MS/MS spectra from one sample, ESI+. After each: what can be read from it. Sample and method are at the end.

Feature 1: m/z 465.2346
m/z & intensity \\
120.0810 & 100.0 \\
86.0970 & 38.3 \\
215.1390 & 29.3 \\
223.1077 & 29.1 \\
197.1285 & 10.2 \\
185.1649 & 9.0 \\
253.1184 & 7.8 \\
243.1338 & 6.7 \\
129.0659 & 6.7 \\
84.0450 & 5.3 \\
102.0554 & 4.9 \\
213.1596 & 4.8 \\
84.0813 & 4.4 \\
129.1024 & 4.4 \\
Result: Ion formula C22H33N4O7+; adduct and structure open. Likely class: Polypeptides. RT = 242 s.
Peak assignments: 253.1184 = C12H17N2O4+ | 243.1338 = C11H19N2O4+ | 223.1077 = C11H15N2O3+ | 215.1390 = C10H19N2O3+ | 213.1596 = C11H21N2O2+ | 197.1285 = C10H17N2O2+ | 185.1649 = C10H21N2O+ | 129.1024 = C6H13N2O+ | 129.0659 = C5H9N2O2+ | 120.0810 = C8H10N+ | 102.0554 = C4H8NO2+ | 86.0970 = C5H12N+ | 84.0813 = C5H10N+ | 84.0450 = C4H6NO+

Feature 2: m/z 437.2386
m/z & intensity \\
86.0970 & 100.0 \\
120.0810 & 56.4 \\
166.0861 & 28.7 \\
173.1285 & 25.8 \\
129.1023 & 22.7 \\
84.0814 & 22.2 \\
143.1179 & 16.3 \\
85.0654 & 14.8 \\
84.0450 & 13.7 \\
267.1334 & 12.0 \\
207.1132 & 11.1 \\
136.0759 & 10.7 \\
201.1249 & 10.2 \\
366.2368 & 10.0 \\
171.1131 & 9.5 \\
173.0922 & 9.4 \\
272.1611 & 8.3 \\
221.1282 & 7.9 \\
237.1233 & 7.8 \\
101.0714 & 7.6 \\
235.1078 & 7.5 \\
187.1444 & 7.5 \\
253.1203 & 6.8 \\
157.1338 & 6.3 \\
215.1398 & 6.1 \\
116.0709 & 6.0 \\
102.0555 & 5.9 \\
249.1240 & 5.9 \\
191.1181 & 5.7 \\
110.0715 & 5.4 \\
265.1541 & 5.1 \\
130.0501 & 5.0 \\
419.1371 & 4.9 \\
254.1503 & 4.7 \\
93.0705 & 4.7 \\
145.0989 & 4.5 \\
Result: Likely formula C21H32N4O6 ([M+H]+, ion C21H33N4O6+). Likely class: Polypeptides. RT = 242 s.
Peak assignments: 272.1611 = C12H22N3O4+ | 267.1334 = C13H19N2O4+ | 265.1541 = C14H21N2O3+ | 254.1503 = C12H20N3O3+ | 249.1240 = C13H17N2O3+ | 237.1233 = C12H17N2O3+ | 235.1078 = C12H15N2O3+ | 221.1282 = C12H17N2O2+ | 215.1398 = C10H19N2O3+ | 207.1132 = C11H15N2O2+ | 191.1181 = C11H15N2O+ | 187.1444 = C9H19N2O2+ | 173.1285 = C8H17N2O2+ | 173.0922 = C7H13N2O3+ | 171.1131 = C8H15N2O2+ | 166.0861 = C9H12NO2+ | 157.1338 = C8H17N2O+ | 143.1179 = C7H15N2O+ | 136.0759 = C8H10NO+ | 130.0501 = C5H8NO3+ | 129.1023 = C6H13N2O+ | 120.0810 = C8H10N+ | 116.0709 = C5H10NO2+ | 110.0715 = C5H8N3+ | 102.0555 = C4H8NO2+ | 101.0714 = C4H9N2O+ | 93.0705 = C7H9+ | 86.0970 = C5H12N+ | 85.0654 = C5H9O+ | 84.0814 = C5H10N+ | 84.0450 = C4H6NO+

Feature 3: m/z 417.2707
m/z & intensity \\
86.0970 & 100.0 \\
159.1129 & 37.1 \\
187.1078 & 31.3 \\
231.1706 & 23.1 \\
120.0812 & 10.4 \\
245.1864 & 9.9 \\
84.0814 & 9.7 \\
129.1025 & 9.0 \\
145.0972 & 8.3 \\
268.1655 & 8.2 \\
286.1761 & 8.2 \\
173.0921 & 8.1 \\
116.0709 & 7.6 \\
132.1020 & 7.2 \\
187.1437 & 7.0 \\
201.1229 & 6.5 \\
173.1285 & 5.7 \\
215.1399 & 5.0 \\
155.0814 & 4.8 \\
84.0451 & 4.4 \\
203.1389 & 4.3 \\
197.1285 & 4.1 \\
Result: Likely formula C19H36N4O6 ([M+H]+, ion C19H37N4O6+). RT = 246 s.
Peak assignments: 286.1761 = C13H24N3O4+ | 268.1655 = C13H22N3O3+ | 245.1864 = C12H25N2O3+ | 231.1706 = C11H23N2O3+ | 215.1399 = C10H19N2O3+ | 203.1389 = C9H19N2O3+ | 201.1229 = C9H17N2O3+ | 197.1285 = C10H17N2O2+ | 187.1437 = C9H19N2O2+ | 187.1078 = C8H15N2O3+ | 173.1285 = C8H17N2O2+ | 173.0921 = C7H13N2O3+ | 159.1129 = C7H15N2O2+ | 155.0814 = C7H11N2O2+ | 145.0972 = C6H13N2O2+ | 132.1020 = C6H14NO2+ | 129.1025 = C6H13N2O+ | 120.0812 = C8H10N+ | 116.0709 = C5H10NO2+ | 86.0970 = C5H12N+ | 84.0814 = C5H10N+ | 84.0451 = C4H6NO+

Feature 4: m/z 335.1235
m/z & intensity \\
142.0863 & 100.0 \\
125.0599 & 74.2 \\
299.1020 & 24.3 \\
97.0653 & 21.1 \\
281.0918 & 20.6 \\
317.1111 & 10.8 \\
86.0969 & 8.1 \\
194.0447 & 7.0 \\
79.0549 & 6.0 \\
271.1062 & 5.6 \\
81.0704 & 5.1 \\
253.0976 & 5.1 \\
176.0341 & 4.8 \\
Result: Tentative composition C16H19N2O6+. RT = 249 s.
Peak assignments: 299.1020 = C16H15N2O4+ | 281.0918 = C16H13N2O3+ | 253.0976 = C15H13N2O2+ | 194.0447 = C9H8NO4+ | 176.0341 = C9H6NO3+ | 142.0863 = C7H12NO2+ | 125.0599 = C7H9O2+ | 97.0653 = C6H9O+ | 86.0969 = C5H12N+ | 81.0704 = C6H9+ | 79.0549 = C6H7+

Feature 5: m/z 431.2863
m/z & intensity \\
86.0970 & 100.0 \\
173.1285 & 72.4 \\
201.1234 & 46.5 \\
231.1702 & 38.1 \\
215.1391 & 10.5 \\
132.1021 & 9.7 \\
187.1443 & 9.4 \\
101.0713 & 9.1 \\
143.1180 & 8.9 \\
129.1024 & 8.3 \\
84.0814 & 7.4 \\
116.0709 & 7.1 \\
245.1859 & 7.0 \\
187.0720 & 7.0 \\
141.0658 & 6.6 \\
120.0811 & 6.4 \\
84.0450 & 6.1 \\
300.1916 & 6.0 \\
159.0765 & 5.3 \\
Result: Likely formula C20H38N4O6 ([M+H]+, ion C20H39N4O6+). RT = 250 s.
Peak assignments: 300.1916 = C14H26N3O4+ | 245.1859 = C12H25N2O3+ | 231.1702 = C11H23N2O3+ | 215.1391 = C10H19N2O3+ | 201.1234 = C9H17N2O3+ | 187.1443 = C9H19N2O2+ | 187.0720 = C7H11N2O4+ | 173.1285 = C8H17N2O2+ | 159.0765 = C6H11N2O3+ | 143.1180 = C7H15N2O+ | 141.0658 = C6H9N2O2+ | 132.1021 = C6H14NO2+ | 129.1024 = C6H13N2O+ | 120.0811 = C8H10N+ | 116.0709 = C5H10NO2+ | 101.0713 = C4H9N2O+ | 86.0970 = C5H12N+ | 84.0814 = C5H10N+ | 84.0450 = C4H6NO+

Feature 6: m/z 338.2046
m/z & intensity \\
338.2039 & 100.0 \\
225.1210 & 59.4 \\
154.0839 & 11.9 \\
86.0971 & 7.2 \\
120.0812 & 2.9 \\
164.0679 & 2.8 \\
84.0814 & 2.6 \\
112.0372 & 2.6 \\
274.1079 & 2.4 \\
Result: Likely formula C15H29N3O4 ([M+Na]+, ion C15H29N3NaO4+). RT = 252 s.
Peak assignments: 338.2039 = C15H29N3NaO4+ precursor | 225.1210 = C9H18N2NaO3+ | 164.0679 = C7H11NNaO2+ | 154.0839 = C6H13NNaO2+ | 120.0812 = C8H10N+ | 112.0372 = C3H7NNaO2+ | 86.0971 = C5H12N+ | 84.0814 = C5H10N+

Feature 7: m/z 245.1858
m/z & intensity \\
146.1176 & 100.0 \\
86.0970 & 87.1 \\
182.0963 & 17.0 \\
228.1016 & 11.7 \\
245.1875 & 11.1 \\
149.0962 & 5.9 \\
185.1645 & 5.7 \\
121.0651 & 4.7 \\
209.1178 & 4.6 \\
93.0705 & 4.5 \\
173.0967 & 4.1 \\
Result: Likely formula C12H24N2O3 ([M+H]+, ion C12H25N2O3+). Likely class: Carboxylic acids and derivatives. RT = 254 s.
Peak assignments: 245.1875 = C12H25N2O3+ precursor | 185.1645 = C10H21N2O+ | 149.0962 = C10H13O+ | 146.1176 = C7H16NO2+ | 121.0651 = C8H9O+ | 93.0705 = C7H9+ | 86.0970 = C5H12N+
Ranked candidates for C12H24N2O3 [M+H]+: COC(=O)C(CC(C)C)NC(=O)C(N)C(C)C: 0.12 | not listed: 0.88

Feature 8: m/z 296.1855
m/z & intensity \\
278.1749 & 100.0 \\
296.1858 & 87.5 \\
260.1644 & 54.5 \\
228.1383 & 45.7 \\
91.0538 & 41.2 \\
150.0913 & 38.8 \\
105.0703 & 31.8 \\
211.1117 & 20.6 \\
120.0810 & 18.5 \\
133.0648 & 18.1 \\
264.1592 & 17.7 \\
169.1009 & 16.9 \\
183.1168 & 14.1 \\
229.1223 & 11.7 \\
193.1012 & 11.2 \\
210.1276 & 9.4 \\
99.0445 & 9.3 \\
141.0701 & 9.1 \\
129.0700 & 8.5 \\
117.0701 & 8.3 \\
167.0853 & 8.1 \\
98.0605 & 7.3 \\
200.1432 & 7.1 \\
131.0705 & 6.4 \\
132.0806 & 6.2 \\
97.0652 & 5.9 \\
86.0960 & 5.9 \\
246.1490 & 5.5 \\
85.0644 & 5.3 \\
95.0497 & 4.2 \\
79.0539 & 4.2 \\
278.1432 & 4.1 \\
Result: Ion formula C16H26NO4+; adduct and structure open. RT = 255 s.
Peak assignments: 296.1858 = C16H26NO4+ precursor | 278.1749 = C16H24NO3+ | 264.1592 = C15H22NO3+ | 260.1644 = C16H22NO2+ | 246.1490 = C15H20NO2+ | 229.1223 = C15H17O2+ | 228.1383 = C15H18NO+ | 211.1117 = C15H15O+ | 210.1276 = C15H16N+ | 200.1432 = C14H18N+ | 193.1012 = C15H13+ | 183.1168 = C14H15+ | 169.1009 = C13H13+ | 167.0853 = C13H11+ | 150.0913 = C9H12NO+ | 141.0701 = C11H9+ | 133.0648 = C9H9O+ | 132.0806 = C9H10N+ | 131.0705 = C6H11O3+ | 129.0700 = C10H9+ | 120.0810 = C8H10N+ | 117.0701 = C9H9+ | 105.0703 = C8H9+ | 99.0445 = C5H7O2+ | 98.0605 = C5H8NO+ | 97.0652 = C6H9O+ | 95.0497 = C6H7O+ | 91.0538 = C7H7+ | 86.0960 = C5H12N+ | 85.0644 = C5H9O+ | 79.0539 = C6H7+

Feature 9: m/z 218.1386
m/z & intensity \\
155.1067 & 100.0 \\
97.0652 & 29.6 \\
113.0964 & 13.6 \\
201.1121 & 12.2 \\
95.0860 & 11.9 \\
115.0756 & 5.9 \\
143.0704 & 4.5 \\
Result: Ion formula C10H20NO4+; adduct and structure open. RT = 255 s.
Peak assignments: 201.1121 = C10H17O4+ | 155.1067 = C9H15O2+ | 143.0704 = C7H11O3+ | 115.0756 = C6H11O2+ | 113.0964 = C7H13O+ | 97.0652 = C6H9O+ | 95.0860 = C7H11+

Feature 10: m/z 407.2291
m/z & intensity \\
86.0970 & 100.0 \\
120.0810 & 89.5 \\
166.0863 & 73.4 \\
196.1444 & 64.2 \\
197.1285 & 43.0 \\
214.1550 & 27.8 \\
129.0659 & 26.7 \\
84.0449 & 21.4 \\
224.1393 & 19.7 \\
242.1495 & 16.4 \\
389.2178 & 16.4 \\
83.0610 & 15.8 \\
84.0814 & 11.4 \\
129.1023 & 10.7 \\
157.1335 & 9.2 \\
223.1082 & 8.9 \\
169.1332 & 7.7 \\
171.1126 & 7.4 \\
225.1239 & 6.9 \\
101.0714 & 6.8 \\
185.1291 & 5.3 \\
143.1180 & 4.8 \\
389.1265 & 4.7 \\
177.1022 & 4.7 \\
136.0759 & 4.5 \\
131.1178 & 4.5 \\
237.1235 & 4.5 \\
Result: Likely formula C20H30N4O5 ([M+H]+, ion C20H31N4O5+). Likely class: Polypeptides. RT = 257 s.
Peak assignments: 389.2178 = C20H29N4O4+ | 242.1495 = C11H20N3O3+ | 237.1235 = C12H17N2O3+ | 225.1239 = C11H17N2O3+ | 224.1393 = C11H18N3O2+ | 223.1082 = C11H15N2O3+ | 214.1550 = C10H20N3O2+ | 197.1285 = C10H17N2O2+ | 196.1444 = C10H18N3O+ | 185.1291 = C9H17N2O2+ | 177.1022 = C10H13N2O+ | 171.1126 = C8H15N2O2+ | 169.1332 = C9H17N2O+ | 166.0863 = C9H12NO2+ | 157.1335 = C8H17N2O+ | 143.1180 = C7H15N2O+ | 136.0759 = C8H10NO+ | 131.1178 = C6H15N2O+ | 129.1023 = C6H13N2O+ | 129.0659 = C5H9N2O2+ | 120.0810 = C8H10N+ | 101.0714 = C4H9N2O+ | 86.0970 = C5H12N+ | 84.0814 = C5H10N+ | 84.0449 = C4H6NO+ | 83.0610 = C4H7N2+
Ranked candidates for C20H30N4O5 [M+H]+: Gln-Leu-Phe, CC(C)CC(NC(=O)C(N)CCC(N)=O)C(=O)NC(Cc1ccccc1)C(=O)O: 0.43 | Gln-Ile-Phe, CCC(C)C(NC(=O)C(N)CCC(N)=O)C(=O)NC(Cc1ccccc1)C(=O)O: 0.12 | not listed: 0.45

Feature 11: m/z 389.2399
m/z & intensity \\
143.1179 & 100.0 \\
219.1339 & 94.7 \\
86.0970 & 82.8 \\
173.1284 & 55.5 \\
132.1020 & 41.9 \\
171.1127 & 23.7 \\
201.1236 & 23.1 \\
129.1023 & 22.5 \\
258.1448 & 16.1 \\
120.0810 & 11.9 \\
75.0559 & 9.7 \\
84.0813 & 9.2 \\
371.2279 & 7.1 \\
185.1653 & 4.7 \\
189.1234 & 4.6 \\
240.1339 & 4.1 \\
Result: Likely formula C17H32N4O6 ([M+H]+, ion C17H33N4O6+). Likely class: Polypeptides. RT = 257 s.
Peak assignments: 258.1448 = C11H20N3O4+ | 240.1339 = C11H18N3O3+ | 219.1339 = C9H19N2O4+ | 201.1236 = C9H17N2O3+ | 189.1234 = C8H17N2O3+ | 185.1653 = C10H21N2O+ | 173.1284 = C8H17N2O2+ | 171.1127 = C8H15N2O2+ | 143.1179 = C7H15N2O+ | 132.1020 = C6H14NO2+ | 129.1023 = C6H13N2O+ | 120.0810 = C8H10N+ | 86.0970 = C5H12N+ | 84.0813 = C5H10N+ | 75.0559 = C2H7N2O+

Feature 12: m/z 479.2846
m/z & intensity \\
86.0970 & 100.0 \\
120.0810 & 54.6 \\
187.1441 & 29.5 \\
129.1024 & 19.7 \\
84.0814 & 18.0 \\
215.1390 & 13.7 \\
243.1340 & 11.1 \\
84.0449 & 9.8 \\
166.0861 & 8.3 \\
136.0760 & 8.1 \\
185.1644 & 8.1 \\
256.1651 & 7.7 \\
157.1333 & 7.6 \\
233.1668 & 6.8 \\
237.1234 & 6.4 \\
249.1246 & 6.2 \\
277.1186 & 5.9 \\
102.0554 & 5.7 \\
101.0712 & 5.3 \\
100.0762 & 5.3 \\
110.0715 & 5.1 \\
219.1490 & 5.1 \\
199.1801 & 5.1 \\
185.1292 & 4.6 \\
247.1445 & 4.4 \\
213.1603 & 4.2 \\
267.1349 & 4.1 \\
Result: Likely formula C24H38N4O6 ([M+H]+, ion C24H39N4O6+). Likely class: Polypeptides. RT = 257 s.
Peak assignments: 277.1186 = C14H17N2O4+ | 267.1349 = C13H19N2O4+ | 256.1651 = C12H22N3O3+ | 249.1246 = C13H17N2O3+ | 247.1445 = C14H19N2O2+ | 243.1340 = C11H19N2O4+ | 237.1234 = C12H17N2O3+ | 219.1490 = C13H19N2O+ | 215.1390 = C10H19N2O3+ | 213.1603 = C11H21N2O2+ | 199.1801 = C11H23N2O+ | 187.1441 = C9H19N2O2+ | 185.1644 = C10H21N2O+ | 185.1292 = C9H17N2O2+ | 166.0861 = C9H12NO2+ | 157.1333 = C8H17N2O+ | 136.0760 = C8H10NO+ | 129.1024 = C6H13N2O+ | 120.0810 = C8H10N+ | 110.0715 = C5H8N3+ | 102.0554 = C4H8NO2+ | 101.0712 = C4H9N2O+ | 100.0762 = C5H10NO+ | 86.0970 = C5H12N+ | 84.0814 = C5H10N+ | 84.0449 = C4H6NO+

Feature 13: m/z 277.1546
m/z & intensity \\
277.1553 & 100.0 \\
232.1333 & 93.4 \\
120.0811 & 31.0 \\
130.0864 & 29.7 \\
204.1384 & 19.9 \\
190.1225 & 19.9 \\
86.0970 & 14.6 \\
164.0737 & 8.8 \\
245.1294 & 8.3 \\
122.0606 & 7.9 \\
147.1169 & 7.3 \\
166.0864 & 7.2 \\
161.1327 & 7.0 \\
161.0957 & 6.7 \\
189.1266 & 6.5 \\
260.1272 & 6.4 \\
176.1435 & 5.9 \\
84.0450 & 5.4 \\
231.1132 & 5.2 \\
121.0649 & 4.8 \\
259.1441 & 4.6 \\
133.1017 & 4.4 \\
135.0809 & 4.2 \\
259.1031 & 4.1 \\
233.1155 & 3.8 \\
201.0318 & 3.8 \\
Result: Likely formula C15H20N2O3 ([M+H]+, ion C15H21N2O3+). RT = 258 s.
Peak assignments: 277.1553 = C15H21N2O3+ precursor | 259.1441 = C15H19N2O2+ | 245.1294 = C14H17N2O2+ | 232.1333 = C14H18NO2+ | 231.1132 = C13H15N2O2+ | 204.1384 = C13H18NO+ | 190.1225 = C12H16NO+ | 176.1435 = C12H18N+ | 166.0864 = C9H12NO2+ | 161.1327 = C12H17+ | 161.0957 = C11H13O+ | 147.1169 = C11H15+ | 135.0809 = C9H11O+ | 133.1017 = C10H13+ | 130.0864 = C6H12NO2+ | 122.0606 = C7H8NO+ | 121.0649 = C8H9O+ | 120.0811 = C8H10N+ | 86.0970 = C5H12N+ | 84.0450 = C4H6NO+

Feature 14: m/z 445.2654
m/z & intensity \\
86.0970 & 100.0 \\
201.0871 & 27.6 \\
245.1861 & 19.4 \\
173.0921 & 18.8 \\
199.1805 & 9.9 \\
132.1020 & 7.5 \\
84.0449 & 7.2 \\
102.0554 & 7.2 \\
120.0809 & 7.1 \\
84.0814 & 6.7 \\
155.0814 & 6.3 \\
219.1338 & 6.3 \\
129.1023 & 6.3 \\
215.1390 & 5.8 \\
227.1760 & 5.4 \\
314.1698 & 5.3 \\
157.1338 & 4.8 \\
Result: Likely formula C20H36N4O7 ([M+H]+, ion C20H37N4O7+). Likely class: Polypeptides. RT = 260 s.
Peak assignments: 245.1861 = C12H25N2O3+ | 227.1760 = C12H23N2O2+ | 219.1338 = C9H19N2O4+ | 215.1390 = C10H19N2O3+ | 201.0871 = C8H13N2O4+ | 199.1805 = C11H23N2O+ | 173.0921 = C7H13N2O3+ | 157.1338 = C8H17N2O+ | 155.0814 = C7H11N2O2+ | 132.1020 = C6H14NO2+ | 129.1023 = C6H13N2O+ | 120.0809 = C8H10N+ | 102.0554 = C4H8NO2+ | 86.0970 = C5H12N+ | 84.0814 = C5H10N+ | 84.0449 = C4H6NO+

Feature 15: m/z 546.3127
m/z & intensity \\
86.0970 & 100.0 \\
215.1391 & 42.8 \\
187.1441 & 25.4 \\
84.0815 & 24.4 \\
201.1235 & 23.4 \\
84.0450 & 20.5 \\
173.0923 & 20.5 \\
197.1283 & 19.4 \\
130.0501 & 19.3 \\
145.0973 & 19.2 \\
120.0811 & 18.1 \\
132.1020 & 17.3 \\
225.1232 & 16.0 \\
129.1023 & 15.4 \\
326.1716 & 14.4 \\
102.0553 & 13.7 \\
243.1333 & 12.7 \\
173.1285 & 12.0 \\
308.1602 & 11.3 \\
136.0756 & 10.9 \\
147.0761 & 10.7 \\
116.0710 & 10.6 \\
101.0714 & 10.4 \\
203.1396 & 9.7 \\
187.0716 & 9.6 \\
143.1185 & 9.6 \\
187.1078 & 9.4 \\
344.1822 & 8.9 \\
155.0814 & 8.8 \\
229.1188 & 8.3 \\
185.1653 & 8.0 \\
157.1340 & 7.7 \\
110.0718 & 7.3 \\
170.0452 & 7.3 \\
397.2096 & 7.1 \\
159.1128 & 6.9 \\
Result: Likely formula C24H43N5O9 ([M+H]+, ion C24H44N5O9+). RT = 260 s.
Peak assignments: 397.2096 = C18H29N4O6+ | 344.1822 = C15H26N3O6+ | 326.1716 = C15H24N3O5+ | 308.1602 = C15H22N3O4+ | 243.1333 = C11H19N2O4+ | 229.1188 = C10H17N2O4+ | 225.1232 = C11H17N2O3+ | 215.1391 = C10H19N2O3+ | 203.1396 = C9H19N2O3+ | 201.1235 = C9H17N2O3+ | 197.1283 = C10H17N2O2+ | 187.1441 = C9H19N2O2+ | 187.1078 = C8H15N2O3+ | 187.0716 = C7H11N2O4+ | 185.1653 = C10H21N2O+ | 173.1285 = C8H17N2O2+ | 173.0923 = C7H13N2O3+ | 170.0452 = C7H8NO4+ | 159.1128 = C7H15N2O2+ | 157.1340 = C8H17N2O+ | 155.0814 = C7H11N2O2+ | 147.0761 = C5H11N2O3+ | 145.0973 = C6H13N2O2+ | 143.1185 = C7H15N2O+ | 136.0756 = C8H10NO+ | 132.1020 = C6H14NO2+ | 130.0501 = C5H8NO3+ | 129.1023 = C6H13N2O+ | 120.0811 = C8H10N+ | 116.0710 = C5H10NO2+ | 110.0718 = C5H8N3+ | 102.0553 = C4H8NO2+ | 101.0714 = C4H9N2O+ | 86.0970 = C5H12N+ | 84.0815 = C5H10N+ | 84.0450 = C4H6NO+

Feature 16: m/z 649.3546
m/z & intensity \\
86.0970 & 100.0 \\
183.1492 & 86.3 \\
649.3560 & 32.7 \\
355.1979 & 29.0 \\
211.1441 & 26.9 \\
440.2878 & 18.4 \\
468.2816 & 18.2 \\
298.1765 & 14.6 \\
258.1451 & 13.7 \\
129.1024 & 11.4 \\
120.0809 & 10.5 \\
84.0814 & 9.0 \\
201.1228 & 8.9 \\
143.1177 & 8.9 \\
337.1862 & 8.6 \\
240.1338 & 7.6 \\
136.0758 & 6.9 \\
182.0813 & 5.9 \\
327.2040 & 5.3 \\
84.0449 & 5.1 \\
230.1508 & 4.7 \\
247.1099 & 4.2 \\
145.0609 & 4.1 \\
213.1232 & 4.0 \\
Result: Likely formula C31H48N6O9 ([M+H]+, ion C31H49N6O9+). Likely class: Polypeptides. RT = 263 s.
Peak assignments: 649.3560 = C31H49N6O9+ precursor | 468.2816 = C22H38N5O6+ | 440.2878 = C21H38N5O5+ | 337.1862 = C15H29O8+ | 327.2040 = C15H27N4O4+ | 298.1765 = C14H24N3O4+ | 258.1451 = C11H20N3O4+ | 240.1338 = C11H18N3O3+ | 230.1508 = C10H20N3O3+ | 213.1232 = C10H17N2O3+ | 211.1441 = C11H19N2O2+ | 201.1228 = C9H17N2O3+ | 183.1492 = C10H19N2O+ | 182.0813 = C9H12NO3+ | 145.0609 = C5H9N2O3+ | 143.1177 = C7H15N2O+ | 136.0758 = C8H10NO+ | 129.1024 = C6H13N2O+ | 120.0809 = C8H10N+ | 86.0970 = C5H12N+ | 84.0814 = C5H10N+ | 84.0449 = C4H6NO+

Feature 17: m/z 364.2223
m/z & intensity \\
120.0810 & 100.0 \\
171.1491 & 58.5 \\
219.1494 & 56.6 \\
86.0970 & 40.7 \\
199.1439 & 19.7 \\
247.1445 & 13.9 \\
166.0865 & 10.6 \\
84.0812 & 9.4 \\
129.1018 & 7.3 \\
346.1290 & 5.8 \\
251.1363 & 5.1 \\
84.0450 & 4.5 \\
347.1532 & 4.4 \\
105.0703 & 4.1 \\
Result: Likely formula C19H29N3O4 ([M+H]+, ion C19H30N3O4+). Likely class: Polypeptides. RT = 263 s.
Peak assignments: 247.1445 = C14H19N2O2+ | 219.1494 = C13H19N2O+ | 199.1439 = C10H19N2O2+ | 171.1491 = C9H19N2O+ | 166.0865 = C9H12NO2+ | 129.1018 = C6H13N2O+ | 120.0810 = C8H10N+ | 105.0703 = C8H9+ | 86.0970 = C5H12N+ | 84.0812 = C5H10N+ | 84.0450 = C4H6NO+

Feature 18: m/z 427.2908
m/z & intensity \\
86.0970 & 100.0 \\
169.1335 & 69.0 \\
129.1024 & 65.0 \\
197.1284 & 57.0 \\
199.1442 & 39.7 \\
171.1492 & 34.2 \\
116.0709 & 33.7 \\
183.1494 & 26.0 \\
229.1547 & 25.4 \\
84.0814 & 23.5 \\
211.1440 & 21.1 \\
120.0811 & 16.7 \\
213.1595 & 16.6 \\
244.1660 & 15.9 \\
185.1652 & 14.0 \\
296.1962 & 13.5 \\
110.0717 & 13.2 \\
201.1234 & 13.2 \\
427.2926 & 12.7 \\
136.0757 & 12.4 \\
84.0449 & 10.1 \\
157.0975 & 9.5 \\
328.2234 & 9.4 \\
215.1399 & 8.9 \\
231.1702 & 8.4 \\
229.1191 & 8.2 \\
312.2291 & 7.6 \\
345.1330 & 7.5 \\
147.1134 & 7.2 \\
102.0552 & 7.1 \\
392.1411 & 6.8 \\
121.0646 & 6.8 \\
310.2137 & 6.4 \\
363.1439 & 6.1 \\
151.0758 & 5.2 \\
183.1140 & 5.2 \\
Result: Likely formula C21H38N4O5 ([M+H]+, ion C21H39N4O5+). RT = 264 s.
Peak assignments: 427.2926 = C21H39N4O5+ precursor | 328.2234 = C16H30N3O4+ | 312.2291 = C16H30N3O3+ | 310.2137 = C16H28N3O3+ | 296.1962 = C15H26N3O3+ | 244.1660 = C11H22N3O3+ | 231.1702 = C11H23N2O3+ | 229.1547 = C11H21N2O3+ | 229.1191 = C10H17N2O4+ | 215.1399 = C10H19N2O3+ | 213.1595 = C11H21N2O2+ | 211.1440 = C11H19N2O2+ | 201.1234 = C9H17N2O3+ | 199.1442 = C10H19N2O2+ | 197.1284 = C10H17N2O2+ | 185.1652 = C10H21N2O+ | 183.1494 = C10H19N2O+ | 183.1140 = C9H15N2O2+ | 171.1492 = C9H19N2O+ | 169.1335 = C9H17N2O+ | 157.0975 = C7H13N2O2+ | 151.0758 = C9H11O2+ | 147.1134 = C6H15N2O2+ | 136.0757 = C8H10NO+ | 129.1024 = C6H13N2O+ | 121.0646 = C8H9O+ | 120.0811 = C8H10N+ | 116.0709 = C5H10NO2+ | 110.0717 = C5H8N3+ | 102.0552 = C4H8NO2+ | 86.0970 = C5H12N+ | 84.0814 = C5H10N+ | 84.0449 = C4H6NO+

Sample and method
Source given for the study: environmental samples
MS platform: Q Exactive
Method: IODA acquisition, positive mode
Material: seawater dissolved organic matter
Project: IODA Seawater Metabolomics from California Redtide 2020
